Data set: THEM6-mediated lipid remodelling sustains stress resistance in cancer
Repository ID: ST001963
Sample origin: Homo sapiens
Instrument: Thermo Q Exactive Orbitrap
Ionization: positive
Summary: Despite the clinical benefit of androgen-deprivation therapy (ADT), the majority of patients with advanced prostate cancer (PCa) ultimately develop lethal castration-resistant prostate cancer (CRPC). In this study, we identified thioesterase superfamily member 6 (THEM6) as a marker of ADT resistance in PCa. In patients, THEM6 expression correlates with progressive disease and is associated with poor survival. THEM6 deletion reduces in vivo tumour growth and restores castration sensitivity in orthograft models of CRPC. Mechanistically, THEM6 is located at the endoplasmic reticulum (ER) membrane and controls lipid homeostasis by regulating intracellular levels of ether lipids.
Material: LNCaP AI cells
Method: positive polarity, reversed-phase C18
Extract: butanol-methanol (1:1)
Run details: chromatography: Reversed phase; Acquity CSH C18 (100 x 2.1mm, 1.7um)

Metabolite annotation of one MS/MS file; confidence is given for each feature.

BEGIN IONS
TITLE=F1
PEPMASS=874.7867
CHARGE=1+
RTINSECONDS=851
319.0306 12
575.5027 100 C37H67O4+
603.5375 37
760.9368 14
END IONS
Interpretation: C55H104NO6+; most likely C55H100O6 as [M+NH4]+. No structure assigned. Class: Glycerolipids. Estimated probability 0.96.

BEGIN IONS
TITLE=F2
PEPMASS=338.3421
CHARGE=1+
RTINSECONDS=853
57.0702 10 C4H9+
67.0545 4 C5H7+
69.0701 14 C5H9+
71.0857 6 C5H11+
81.0700 13 C6H9+
83.0857 29 C6H11+
85.1013 5 C6H13+
95.0855 12 C7H11+
97.1011 27 C7H13+
100.0763 4 C5H10NO+
109.1013 15 C8H13+
111.0804 4 C7H11O+
111.1171 18 C8H15+
114.0916 11 C6H12NO+
121.1011 6 C9H13+
123.1164 5 C9H15+
125.1326 11 C9H17+
128.1068 3 C7H14NO+
135.1169 13 C10H15+
142.1229 4 C8H16NO+
149.1325 4 C11H17+
163.1485 10 C12H19+
167.1427 4 C11H19O+
184.1686 5
205.1941 3
303.3043 26 C22H39+
321.3150 31 C22H41O+
338.3416 100 C22H44NO+ precursor
END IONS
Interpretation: C22H44NO+; most likely C22H43NO as [M+H]+. No structure assigned. Class: Fatty Acyls. Estimated probability 0.97.

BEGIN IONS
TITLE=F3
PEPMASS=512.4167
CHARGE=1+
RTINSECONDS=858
56.9449 5
89.0600 84 C4H9O2+
133.0862 100 C6H13O3+
177.1127 38 C8H17O4+
256.2645 13 C16H34NO+
283.1743 7
283.2640 7
327.2013 88 C14H31O8+
347.6526 6
436.6787 5
END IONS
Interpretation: C26H58NO8+; most likely C26H54O8 as [M+NH4]+. No structure assigned. Class: Organooxygen compounds. Estimated probability 0.95.
Candidates for C26H54O8 [M+NH4]+, with the chance of each: Dodecylheptaglycol, CCCCCCCCCCCCOCCOCCOCCOCCOCCOCCOCCO, p=0.30 | CCCCCCCCCCC(C)OCCOCCOCCOCCOCCOCCOCCO (in silico), p=0.05 | none of these, p=0.65
